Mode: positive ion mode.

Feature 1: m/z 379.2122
69.0707 / 29 C5H9+ | 81.0706 / 96 C6H9+ | 83.0863 / 23 C6H11+ | 93.0705 / 23 C7H9+ | 95.0498 / 72 C6H7O+ | 95.0862 / 91 C7H11+ | 107.0861 / 37 C8H11+ | 109.1017 / 83 C8H13+ | 121.1017 / 27 C9H13+ | 123.0445 / 88 C7H7O2+ | 123.1173 / 61 C9H15+ | 127.0758 / 72 C7H11O2+ | 135.1172 / 22 C10H15+ | 137.1329 / 59 C10H17+ | 141.0549 / 28 C7H9O3+ | 149.1329 / 38 C11H17+ | 163.1484 / 45 C12H19+ | 175.1486 / 27 C13H19+ | 201.0913 / 21 C13H13O2+ | 203.1437 / 31 C14H19O+ | 219.1017 / 32 C13H15O3+ | 219.2112 / 43 C16H27+ | 221.1182 / 22 C13H17O3+ | 221.1538 / 44 C14H21O2+ | 237.2217 / 43 | 239.1646 / 100 C14H23O3+ | 247.1328 / 25 C15H19O3+ | 279.1750 / 28 C20H23O+ | 289.2530 / 28 | 307.1699 / 32 C21H23O2+ (H8O4 lost) | 307.2639 / 55 | 325.1811 / 50 C21H25O3+ (3 H2O lost) | 325.2744 / 24 | 343.1912 / 72 C21H27O4+ (2 H2O lost) | 361.2019 / 61 C21H29O5+ (H2O lost) | 379.2124 / 39 C21H31O6+ precursor
ID: Ion C21H31O6+, likely [M+H]+ of C21H30O6; structure open. Observed at 702 s.

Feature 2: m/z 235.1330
67.0551 / 10 C5H7+ | 79.0549 / 16 C6H7+ | 81.0706 / 43 C6H9+ | 93.0705 / 28 C7H9+ | 95.0862 / 28 C7H11+ | 97.0655 / 12 C6H9O+ | 99.0810 / 22 C6H11O+ | 101.0602 / 18 C5H9O2+ | 105.0704 / 29 C8H9+ | 107.0497 / 64 C7H7O+ | 107.0860 / 34 C8H11+ | 109.0652 / 23 C7H9O+ | 109.1013 / 11 C8H13+ | 119.0859 / 30 C9H11+ | 121.0653 / 29 C8H9O+ | 121.1017 / 13 C9H13+ | 123.0809 / 21 C8H11O+ | 123.1172 / 13 C9H15+ | 127.0759 / 12 C7H11O2+ | 129.0701 / 10 C10H9+ | 133.1015 / 18 C10H13+ | 135.0806 / 15 C9H11O+ | 143.0857 / 10 C11H11+ (C3H8O3 lost) | 147.1171 / 88 C11H15+ (C3H4O3 lost) | 157.1016 / 23 C12H13+ (C2H6O3 lost) | 161.1329 / 15 C12H17+ (C2H2O3 lost) | 165.1278 / 100 C11H17O+ (C3H2O2 lost) | 171.1172 / 30 C13H15+ (CH2O2 + H2O lost) | 175.1122 / 39 C12H15O+ (C2H4O2 lost) | 175.1489 / 10 | 179.1069 / 11 C11H15O2+ (C3H4O lost) | 189.1277 / 48 C13H17O+ (CH2O2 lost) | 193.1228 / 32 C12H17O2+ (C2H2O lost) | 199.1122 / 28 C14H15O+ (2 H2O lost) | 217.1226 / 57 C14H17O2+ (H2O lost) | 235.1334 / 49 C14H19O3+ precursor
ID: Composition C14H19O3+; not identified further. Observed at 704 s.

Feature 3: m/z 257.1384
67.0551 / 19 C5H7+ | 81.0707 / 38 C6H9+ | 93.0707 / 24 C7H9+ | 95.0862 / 66 C7H11+ | 97.0655 / 91 C6H9O+ | 99.0447 / 23 C5H7O2+ | 101.0604 / 23 C5H9O2+ | 107.0862 / 33 C8H11+ | 109.0655 / 22 C7H9O+ | 109.1017 / 89 C8H13+ | 111.0448 / 22 C6H7O2+ | 111.0811 / 27 C7H11O+ | 113.0603 / 30 C6H9O2+ | 119.0861 / 31 C9H11+ | 121.1015 / 24 C9H13+ | 123.0809 / 56 C8H11O+ | 123.1172 / 18 C9H15+ | 125.0600 / 18 C7H9O2+ | 133.1015 / 39 C10H13+ | 135.0808 / 21 C9H11O+ | 135.1172 / 20 C10H15+ | 137.0965 / 54 C9H13O+ | 139.0758 / 25 C8H11O2+ | 147.1171 / 23 C11H15+ | 151.1122 / 25 C10H15O+ | 161.0966 / 29 C11H13O+ (C2H8O4 lost) | 161.1328 / 23 C12H17+ (CH4O5 lost) | 175.1124 / 33 C12H15O+ (CH6O4 lost) | 175.1485 / 31 | 179.1072 / 55 C11H15O2+ (C2H6O3 lost) | 181.0865 / 100 C10H13O3+ (C3H8O2 lost) | 183.1022 / 31 C10H15O3+ (C3H6O2 lost) | 193.1230 / 42 C12H17O2+ (CH2O2 + H2O lost) | 221.1178 / 75 C13H17O3+ (2 H2O lost) | 221.1531 / 26 | 239.1286 / 38 C13H19O4+ (H2O lost)
ID: Ion C13H21O5+, likely [M+H]+ of C13H20O5; structure open. Observed at 701 s.

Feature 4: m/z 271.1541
71.0500 / 26 C4H7O+ | 81.0707 / 37 C6H9+ | 93.0705 / 35 C7H9+ | 95.0862 / 55 C7H11+ | 97.0654 / 42 C6H9O+ | 107.0861 / 58 C8H11+ | 109.0653 / 60 C7H9O+ | 109.1017 / 36 C8H13+ | 111.0446 / 35 C6H7O2+ | 111.0810 / 30 C7H11O+ | 113.0601 / 33 C6H9O2+ | 119.0861 / 28 C9H11+ | 121.1016 / 43 C9H13+ | 123.0809 / 100 C8H11O+ | 125.0601 / 31 C7H9O2+ | 125.0967 / 27 C8H13O+ | 133.1016 / 61 C10H13+ | 135.0807 / 49 C9H11O+ | 137.0600 / 43 C8H9O2+ | 137.0965 / 29 C9H13O+ | 139.0757 / 33 C8H11O2+ | 147.1171 / 46 C11H15+ | 153.0914 / 55 C9H13O2+ | 155.0707 / 26 C8H11O3+ | 175.1124 / 48 C12H15O+ (C2H8O4 lost) | 177.0916 / 38 C11H13O2+ (C3H10O3 lost) | 179.1075 / 31 C11H15O2+ (C3H8O3 lost) | 189.1279 / 46 C13H17O+ (CH6O4 lost) | 193.1229 / 71 C12H17O2+ (C2H6O3 lost) | 195.1020 / 69 C11H15O3+ (C3H8O2 lost) | 207.1386 / 69 C13H19O2+ (CH2O2 + H2O lost) | 217.1230 / 62 C14H17O2+ (3 H2O lost) | 225.1027 / 26 | 235.1331 / 85 C14H19O3+ (2 H2O lost) | 253.1417 / 25 | 254.1754 / 36
ID: Best ion formula, uncertain: C14H23O5+. Observed at 696 s.

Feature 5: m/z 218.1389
81.0707 / 3 | 95.0862 / 8 C7H11+ | 109.1017 / 34 C8H13+ | 119.0860 / 4 C9H11+ (CH9NO4 lost) | 121.1017 / 6 C9H13+ (CH7NO4 lost) | 125.0601 / 10 C7H9O2+ (C3H11NO2 lost) | 137.0964 / 98 C9H13O+ (CH7NO3 lost) | 155.1070 / 78 C9H15O2+ (CH5NO2 lost) | 165.0914 / 100 C10H13O2+ (2 H2O + NH3 lost) | 174.0846 / 4 | 183.1021 / 43 C10H15O3+ (H2O + NH3 lost) | 201.1126 / 29 C10H17O4+ (NH3 lost)
ID: Composition C10H20NO4+; not identified further. Observed at 693 s.

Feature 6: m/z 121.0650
53.0395 / 5 C4H5+ (C4H4O lost) | 59.0501 / 4 | 65.0393 / 4 | 67.0550 / 8 C5H7+ (C3H2O lost) | 77.0395 / 6 C6H5+ (C2H4O lost) | 79.0550 / 29 C6H7+ (C2H2O lost) | 84.9604 / 28 | 91.0549 / 29 C7H7+ (CH2O lost) | 93.0705 / 100 C7H9+ (CO lost) | 95.0498 / 28 C6H7O+ (C2H2 lost) | 103.0548 / 17 C8H7+ (H2O lost) | 105.0452 / 13 | 105.0704 / 28 | 119.0864 / 4 | 121.0654 / 94 C8H9O+ precursor
ID: Composition C8H9O+; not identified further. Observed at 698 s.

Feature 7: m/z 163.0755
55.0188 / 4 | 55.0552 / 22 C4H7+ | 57.0709 / 43 | 67.0551 / 4 C5H7+ (C5H4O2 lost) | 69.0345 / 7 C4H5O+ (C6H6O lost) | 69.0707 / 10 | 71.0500 / 4 | 73.0656 / 5 | 79.0550 / 29 C6H7+ (C4H4O2 lost) | 81.0707 / 10 C6H9+ (C4H2O2 lost) | 83.0863 / 10 | 85.0292 / 7 C4H5O2+ (C6H6 lost) | 89.0604 / 66 | 91.0549 / 32 C7H7+ (C3H4O2 lost) | 93.0706 / 21 C7H9+ (C3H2O2 lost) | 95.0496 / 5 C6H7O+ (C4H4O lost) | 95.0861 / 3 | 101.0967 / 19 | 105.0704 / 19 C8H9+ (C2H2O2 lost) | 107.0497 / 18 C7H7O+ (C3H4O lost) | 107.0710 / 20 | 107.0861 / 85 C8H11+ (C2O2 lost) | 109.0654 / 8 C7H9O+ (C3H2O lost) | 115.0549 / 16 C9H7+ (CH4O2 lost) | 117.0703 / 41 C9H9+ (CH2O2 lost) | 119.0608 / 6 | 119.0860 / 11 C9H11+ (CO2 lost) | 121.0652 / 19 C8H9O+ (C2H2O lost) | 121.1017 / 26 | 131.0493 / 11 C9H7O+ (CH4O lost) | 135.0448 / 17 C8H7O2+ (C2H4 lost) | 135.0808 / 100 C9H11O+ (CO lost) | 135.1176 / 16 | 145.0651 / 16 C10H9O+ (H2O lost) | 145.1017 / 17 | 163.0757 / 64 C10H11O2+ precursor
ID: Composition C10H11O2+; not identified further. Observed at 694 s.

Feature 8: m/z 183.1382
57.0708 / 5 C4H9+ | 67.0551 / 10 C5H7+ | 71.0500 / 4 C4H7O+ | 71.0865 / 4 | 79.0550 / 7 C6H7+ | 81.0706 / 18 C6H9+ | 85.0655 / 5 C5H9O+ (C6H10O lost) | 86.0971 / 8 | 91.0549 / 6 C7H7+ (C4H12O2 lost) | 93.0705 / 11 C7H9+ (C4H10O2 lost) | 95.0498 / 7 C6H7O+ (C5H12O lost) | 95.0862 / 46 C7H11+ (C4H8O2 lost) | 99.0446 / 6 C5H7O2+ (C6H12 lost) | 99.0811 / 4 C6H11O+ (C5H8O lost) | 105.0341 / 12 | 105.0704 / 8 C8H9+ (C3H10O2 lost) | 107.0861 / 9 C8H11+ (C3H8O2 lost) | 109.0653 / 13 C7H9O+ (C4H10O lost) | 109.1017 / 33 C8H13+ (C3H6O2 lost) | 113.0602 / 14 C6H9O2+ (C5H10 lost) | 113.9642 / 10 | 119.0860 / 20 C9H11+ (C2H8O2 lost) | 121.0654 / 9 C8H9O+ (C3H10O lost) | 121.1016 / 13 C9H13+ (C2H6O2 lost) | 123.0446 / 7 | 123.0809 / 100 C8H11O+ (C3H8O lost) | 123.1172 / 22 C9H15+ (C2H4O2 lost) | 125.0602 / 7 C7H9O2+ (C4H10 lost) | 125.0964 / 9 C8H13O+ (C3H6O lost) | 137.0965 / 40 C9H13O+ (C2H6O lost) | 141.9590 / 5 | 147.0809 / 11 | 147.1171 / 21 C11H15+ (2 H2O lost) | 165.0914 / 29 | 165.1278 / 23 C11H17O+ (H2O lost) | 183.1384 / 14 C11H19O2+ precursor
ID: Composition C11H19O2+; not identified further. Observed at 706 s.

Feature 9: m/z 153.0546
55.0188 / 2 C3H3O+ (C5H6O2 lost) | 55.0552 / 4 C4H7+ (C4H2O3 lost) | 57.0345 / 2 C3H5O+ (C5H4O2 lost) | 59.0501 / 1 | 65.0395 / 3 C5H5+ (C3H4O3 lost) | 67.0552 / 5 C5H7+ (C3H2O3 lost) | 69.0344 / 3 C4H5O+ (C4H4O2 lost) | 69.0708 / 6 C5H9+ (C3O3 lost) | 71.0500 / 2 C4H7O+ (C4H2O2 lost) | 79.0550 / 10 C6H7+ (C2H2O3 lost) | 81.0342 / 2 C5H5O+ (C3H4O2 lost) | 81.0707 / 5 C6H9+ (C2O3 lost) | 83.0499 / 19 C5H7O+ (C3H2O2 lost) | 83.0860 / 2 | 91.0549 / 4 C7H7+ (CH2O3 lost) | 93.0341 / 6 C6H5O+ (C2H4O2 lost) | 93.0705 / 22 | 95.0498 / 15 C6H7O+ (C2H2O2 lost) | 95.0862 / 5 | 97.0291 / 5 C5H5O2+ (C3H4O lost) | 97.0654 / 8 C6H9O+ (C2O2 lost) | 107.0497 / 8 C7H7O+ (CH2O2 lost) | 107.0861 / 18 | 109.0291 / 1 C6H5O2+ (C2H4O lost) | 109.0653 / 5 C7H9O+ (CO2 lost) | 109.1017 / 9 | 110.0360 / 2 | 111.0446 / 33 C6H7O2+ (C2H2O lost) | 111.0810 / 20 | 125.0602 / 12 C7H9O2+ (CO lost) | 125.0966 / 7 | 126.0918 / 1 | 135.0442 / 4 C8H7O2+ (H2O lost) | 135.0808 / 19 | 135.1172 / 8 | 153.0549 / 100 C8H9O3+ precursor
ID: Composition C8H9O3+; not identified further. Observed at 699 s.

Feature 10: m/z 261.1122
57.0708 / 4 C4H9+ | 67.0552 / 6 C5H7+ | 71.0500 / 6 C4H7O+ | 81.0707 / 4 C6H9+ | 85.0656 / 16 C5H9O+ | 93.0705 / 4 C7H9+ | 95.0498 / 15 C6H7O+ | 105.0705 / 5 C8H9+ | 109.1018 / 5 C8H13+ | 113.0602 / 100 C6H9O2+ | 121.0653 / 5 C8H9O+ | 129.0702 / 4 C10H9+ | 131.0497 / 15 C9H7O+ | 133.0653 / 17 C9H9O+ | 133.1015 / 5 C10H13+ | 135.0444 / 5 C8H7O2+ | 143.0860 / 6 C11H11+ | 149.0238 / 4 C8H5O3+ | 159.0446 / 6 C10H7O2+ | 163.0760 / 4 C10H11O2+ (C5H6O2 lost) | 165.0703 / 4 C13H9+ (C2H8O4 lost) | 166.0782 / 27 C13H10+• | 171.1173 / 10 C13H15+ (C2H2O4 lost) | 173.0601 / 17 C11H9O2+ (C4H8O2 lost) | 175.0395 / 48 C10H7O3+ (C5H10O lost) | 177.0551 / 22 C10H9O3+ (C5H8O lost) | 181.1017 / 36 C14H13+ (CH4O4 lost) | 183.0811 / 4 C13H11O+ (C2H6O3 lost) | 184.0891 / 4 | 199.1124 / 45 C14H15O+ (CH2O3 lost) | 201.0918 / 7 C13H13O2+ (C2H4O2 lost) | 205.0502 / 26 C11H9O4+ (C4H8 lost) | 215.1069 / 15 C14H15O2+ (CH2O2 lost) | 225.0916 / 28 C15H13O2+ (2 H2O lost) | 243.1020 / 77 C15H15O3+ (H2O lost) | 261.1127 / 40 C15H17O4+ precursor
ID: Composition C15H17O4+; not identified further. Observed at 701 s.

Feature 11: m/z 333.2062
81.0707 / 10 C6H9+ | 85.0656 / 5 C5H9O+ | 93.0705 / 6 C7H9+ | 95.0862 / 26 C7H11+ | 97.0655 / 4 | 105.0704 / 5 C8H9+ | 107.0861 / 8 C8H11+ | 109.1018 / 6 C8H13+ | 119.0860 / 6 C9H11+ | 121.1016 / 8 C9H13+ | 131.0859 / 5 C10H11+ | 133.1016 / 6 C10H13+ | 135.1172 / 5 C10H15+ | 145.1016 / 7 C11H13+ | 147.1173 / 7 C11H15+ | 157.1013 / 4 | 159.1173 / 8 C12H15+ | 161.1328 / 5 C12H17+ | 171.1173 / 5 C13H15+ | 173.1329 / 16 C13H17+ | 185.1330 / 7 C14H17+ | 187.1121 / 4 | 207.1384 / 4 C13H19O2+ | 213.1642 / 9 C16H21+ | 215.1436 / 4 C15H19O+ | 219.1385 / 10 C14H19O2+ | 236.1263 / 8 | 241.1955 / 92 C18H25+ (C2H4O4 lost) | 245.1541 / 8 C16H21O2+ (C4H8O2 lost) | 251.1810 / 6 C19H23+ (CH6O4 lost) | 253.1956 / 5 C19H25+ (CH4O4 lost) | 259.2063 / 5 C18H27O+ (C2H2O3 lost) | 269.1908 / 25 C19H25O+ (CH2O2 + H2O lost) | 279.2110 / 5 | 287.2013 / 100 C19H27O2+ (CH2O2 lost) | 297.2220 / 13
ID: Ion C20H29O4+, likely [M+H]+ of C20H28O4; structure open. Likely class: Prenol lipids. Observed at 701 s.
Possible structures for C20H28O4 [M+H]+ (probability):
- Gibberellin A12, C=C1CC23CC1CCC2C1(C)CCCC(C)(C(=O)O)C1C3C(=O)O: 0.12
- not listed: 0.88

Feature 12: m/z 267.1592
67.0551 / 18 C5H7+ | 81.0706 / 14 C6H9+ | 83.0863 / 10 C6H11+ | 93.0706 / 12 C7H9+ | 95.0861 / 16 C7H11+ | 97.0654 / 12 C6H9O+ | 98.9849 / 9 | 105.0703 / 12 C8H9+ | 107.0496 / 19 C7H7O+ | 107.0861 / 16 C8H11+ | 109.1017 / 100 C8H13+ | 113.0600 / 15 C6H9O2+ | 119.0858 / 10 C9H11+ | 121.1016 / 11 C9H13+ | 123.0444 / 13 C7H7O2+ | 123.0810 / 18 C8H11O+ | 125.0965 / 47 C8H13O+ | 127.1120 / 14 C8H15O+ | 133.1014 / 10 C10H13+ | 149.0601 / 17 C9H9O2+ | 149.0964 / 10 C10H13O+ | 179.0822 / 33 | 180.0119 / 9 | 185.1330 / 11 C14H17+ (CH6O4 lost) | 193.0989 / 16 | 193.1348 / 17 | 203.1437 / 19 C14H19O+ (CH2O2 + H2O lost) | 209.1178 / 11 C12H17O3+ (C3H6O lost) | 221.1534 / 11 | 222.1243 / 56 | 231.1383 / 25 C15H19O2+ (2 H2O lost) | 249.1118 / 10 | 249.1492 / 18 C15H21O3+ (H2O lost) | 250.0166 / 12 | 250.1200 / 12 | 267.1590 / 9 C15H23O4+ precursor
ID: Composition C15H23O4+; not identified further. Observed at 697 s.

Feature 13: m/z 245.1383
67.0551 / 16 C5H7+ | 69.0708 / 8 C5H9+ | 79.0549 / 9 C6H7+ | 81.0706 / 19 C6H9+ | 83.0498 / 10 C5H7O+ | 85.0655 / 9 C5H9O+ | 93.0706 / 14 C7H9+ | 95.0861 / 16 C7H11+ | 97.0654 / 17 C6H9O+ | 99.0447 / 11 C5H7O2+ | 105.0705 / 10 C8H9+ | 107.0861 / 30 C8H11+ | 109.0653 / 50 C7H9O+ | 109.1016 / 20 C8H13+ | 111.0445 / 61 C6H7O2+ | 111.0809 / 21 C7H11O+ | 113.0601 / 13 C6H9O2+ | 115.0395 / 12 C5H7O3+ | 119.0860 / 9 C9H11+ | 121.1016 / 34 C9H13+ | 123.0809 / 21 C8H11O+ | 131.0859 / 9 C10H11+ | 135.1171 / 29 C10H15+ | 145.1016 / 21 C11H13+ | 147.1170 / 10 C11H15+ (CH6O5 lost) | 149.0965 / 16 C10H13O+ (C2H8O4 lost) | 153.1278 / 28 C10H17O+ (C2H4O4 lost) | 163.1121 / 85 C11H15O+ (CH6O4 lost) | 167.1071 / 18 C10H15O2+ (C2H6O3 lost) | 169.0863 / 100 C9H13O3+ (C3H8O2 lost) | 173.0966 / 18 C12H13O+ (H8O4 lost) | 181.1228 / 88 C11H17O2+ (CH2O2 + H2O lost) | 185.0967 / 11 | 191.1071 / 68 C12H15O2+ (3 H2O lost) | 209.1178 / 20 C12H17O3+ (2 H2O lost) | 227.1277 / 26 C12H19O4+ (H2O lost)
ID: Ion C12H21O5+, likely [M+H]+ of C12H20O5; structure open. Observed at 697 s.

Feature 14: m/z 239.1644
67.0551 / 41 C5H7+ | 69.0708 / 35 C5H9+ | 81.0707 / 51 C6H9+ | 93.0706 / 57 C7H9+ | 95.0862 / 77 C7H11+ | 97.0654 / 52 C6H9O+ | 99.0448 / 43 C5H7O2+ | 105.0705 / 40 C8H9+ | 107.0861 / 59 C8H11+ | 109.0654 / 45 C7H9O+ | 109.1018 / 48 C8H13+ | 113.0601 / 40 C6H9O2+ | 119.0860 / 100 C9H11+ | 121.1016 / 85 C9H13+ | 123.0446 / 33 C7H7O2+ | 123.0809 / 86 C8H11O+ | 125.0965 / 34 C8H13O+ | 133.1016 / 51 C10H13+ | 135.0807 / 34 C9H11O+ | 137.0964 / 45 C9H13O+ | 147.1172 / 34 C11H15+ (C3H8O3 lost) | 161.0965 / 34 C11H13O+ (C3H10O2 lost) | 161.1329 / 70 C12H17+ (C2H6O3 lost) | 165.0895 / 63 | 175.1123 / 55 C12H15O+ (C2H8O2 lost) | 175.1486 / 51 C13H19+ (CH2O2 + H2O lost) | 179.1073 / 43 C11H15O2+ (C3H8O lost) | 181.0864 / 33 C10H13O3+ (C4H10 lost) | 185.1330 / 49 C14H17+ (3 H2O lost) | 193.1218 / 35 | 196.1341 / 43 | 203.1073 / 74 | 203.1436 / 53 C14H19O+ (2 H2O lost) | 221.0453 / 74 | 221.1166 / 37 | 221.1535 / 61 C14H21O2+ (H2O lost)
ID: Composition C14H23O3+; not identified further. Observed at 706 s.

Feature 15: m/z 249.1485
67.0551 / 39 C5H7+ | 71.0863 / 8 C5H11+ | 79.0550 / 15 C6H7+ | 81.0706 / 14 C6H9+ | 83.0863 / 10 C6H11+ | 91.0549 / 15 C7H7+ | 93.0705 / 21 C7H9+ | 95.0862 / 13 C7H11+ | 97.1019 / 8 C7H13+ | 99.0811 / 9 C6H11O+ | 105.0704 / 18 C8H9+ | 107.0497 / 36 C7H7O+ | 107.0861 / 23 C8H11+ | 109.1017 / 100 C8H13+ | 119.0859 / 8 C9H11+ | 121.1018 / 8 C9H13+ | 123.0445 / 14 C7H7O2+ | 125.0965 / 78 C8H13O+ | 127.1122 / 7 C8H15O+ | 131.0858 / 8 C10H11+ | 133.1014 / 7 C10H13+ | 135.0445 / 12 C8H7O2+ | 137.0601 / 16 C8H9O2+ | 143.0858 / 6 C11H11+ | 145.1017 / 8 C11H13+ | 149.0601 / 20 C9H9O2+ | 157.1016 / 7 C12H13+ (C3H8O3 lost) | 161.0965 / 26 C11H13O+ (C4H8O2 lost) | 173.1178 / 6 C9H17O3+ (C6H4 lost) | 185.1330 / 15 C14H17+ (CH2O2 + H2O lost) | 189.0912 / 7 C12H13O2+ (C3H8O lost) | 203.1069 / 7 C13H15O2+ (C2H6O lost) | 203.1437 / 13 C14H19O+ (CH2O2 lost) | 213.1280 / 7 C15H17O+ (2 H2O lost) | 231.1386 / 25 C15H19O2+ (H2O lost) | 249.1490 / 20 C15H21O3+ precursor
ID: Composition C15H21O3+; not identified further. Possibly an in-source product of scan 12. Observed at 695 s.

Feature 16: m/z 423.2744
81.0706 / 10 C6H9+ | 93.0705 / 12 C7H9+ | 95.0862 / 21 C7H11+ | 107.0861 / 13 C8H11+ | 109.1018 / 10 C8H13+ | 119.0861 / 9 C9H11+ | 121.1016 / 14 C9H13+ | 133.1015 / 8 C10H13+ | 145.1016 / 13 C11H13+ | 147.1172 / 13 C11H15+ | 157.1016 / 9 C12H13+ | 159.1172 / 14 C12H15+ | 161.1330 / 7 C12H17+ | 185.1331 / 11 C14H17+ | 195.1176 / 8 C15H15+ | 197.1332 / 13 C15H17+ | 199.1488 / 10 C15H19+ | 209.1340 / 9 C16H17+ | 211.1487 / 20 C16H19+ | 215.1437 / 9 C15H19O+ | 223.0946 / 77 | 223.1487 / 11 C17H19+ | 227.1437 / 15 C16H19O+ | 229.1590 / 14 C16H21O+ | 243.1387 / 21 | 257.1543 / 8 | 295.2423 / 7 C22H31+ | 305.2270 / 54 C23H29+ | 309.1860 / 7 C21H25O2+ | 315.2118 / 11 | 323.2378 / 70 C23H31O+ | 333.2223 / 28 C24H29O+ (H10O5 lost) | 341.2486 / 33 C23H33O2+ (CH6O4 lost) | 351.2328 / 100 C24H31O2+ (H8O4 lost) | 369.2434 / 64 C24H33O3+ (3 H2O lost) | 387.2549 / 16 C24H35O4+ (2 H2O lost)
ID: Ion C24H39O6+, likely [M+H]+ of C24H38O6; structure open. Observed at 695 s.
Possible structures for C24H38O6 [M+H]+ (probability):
- CC(CCC(=O)O)C1CCC2C3C(=O)C(O)C4CC(O)CCC4(C)C3CC(O)C12C: 0.09
- CC(CCC(=O)O)C1CCC2C3C(O)CC4CC(O)CCC4(C)C3C(=O)C(O)C12C: 0.08
- not listed: 0.83

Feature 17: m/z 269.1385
69.0707 / 13 C5H9+ | 81.0706 / 25 C6H9+ | 93.0705 / 16 C7H9+ | 95.0862 / 25 C7H11+ | 97.0655 / 26 C6H9O+ | 99.0447 / 20 C5H7O2+ | 105.0704 / 16 C8H9+ | 107.0861 / 25 C8H11+ | 109.0654 / 17 C7H9O+ | 109.1017 / 23 C8H13+ | 113.0603 / 31 C6H9O2+ | 121.0654 / 14 C8H9O+ | 121.1017 / 76 C9H13+ | 123.0809 / 24 C8H11O+ | 125.0601 / 28 C7H9O2+ | 135.1172 / 12 C10H15+ | 139.0758 / 15 C8H11O2+ | 145.1015 / 39 C11H13+ | 159.1172 / 19 C12H15+ | 163.1121 / 100 C11H15O+ | 165.0915 / 15 C10H13O2+ | 167.1069 / 13 C10H15O2+ | 173.0966 / 25 C12H13O+ (C2H8O4 lost) | 181.1226 / 13 C11H17O2+ (C3H4O3 lost) | 187.1124 / 39 C13H15O+ (CH6O4 lost) | 191.1073 / 30 C12H15O2+ (C2H6O3 lost) | 205.1228 / 37 C13H17O2+ (CH2O2 + H2O lost) | 209.1177 / 16 C12H17O3+ (C2H4O2 lost) | 215.1073 / 21 C14H15O2+ (3 H2O lost) | 222.1245 / 13 | 223.1279 / 19 | 233.1182 / 21 C14H17O3+ (2 H2O lost) | 233.1541 / 22 | 251.1276 / 14 C14H19O4+ (H2O lost) | 251.1639 / 12 | 269.1344 / 36
ID: Composition C14H21O5+; not identified further. Observed at 696 s.

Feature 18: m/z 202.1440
57.0708 / 23 C4H9+ | 67.0551 / 4 | 69.0708 / 3 | 72.0816 / 89 C4H10N+ | 81.0706 / 4 C6H9+ | 85.0655 / 30 C5H9O+ | 86.0971 / 19 C5H12N+ | 95.0862 / 5 C7H11+ | 96.0895 / 4 | 109.1017 / 26 C8H13+ (C2H7NO3 lost) | 110.1050 / 27 | 118.0867 / 100 C5H12NO2+ (C5H8O lost) | 120.0892 / 3 | 125.0601 / 6 C7H9O2+ (C3H11NO lost) | 126.0635 / 5 | 137.0964 / 30 C9H13O+ (CH7NO2 lost) | 138.0997 / 42 | 155.1069 / 12 C9H15O2+ (CH5NO lost) | 156.1011 / 7 | 156.1105 / 14 | 156.1384 / 10 C9H18NO+ (CH2O2 lost) | 165.0914 / 8 | 166.0947 / 15 | 184.1057 / 6
ID: Ion C10H20NO3+, likely [M+H]+ of C10H19NO3; structure open. Likely class: Carboxylic acids and derivatives. Observed at 694 s.

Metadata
Source: Mus musculus
Acquired on: Q-Exactive
Study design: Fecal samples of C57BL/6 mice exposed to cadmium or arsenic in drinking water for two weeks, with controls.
Strain: C57BL/6
Material: feces
Medium: drinking water
Time: 2 weeks exposure
Method: nanoLC Q-Exactive positive DDA
Dataset: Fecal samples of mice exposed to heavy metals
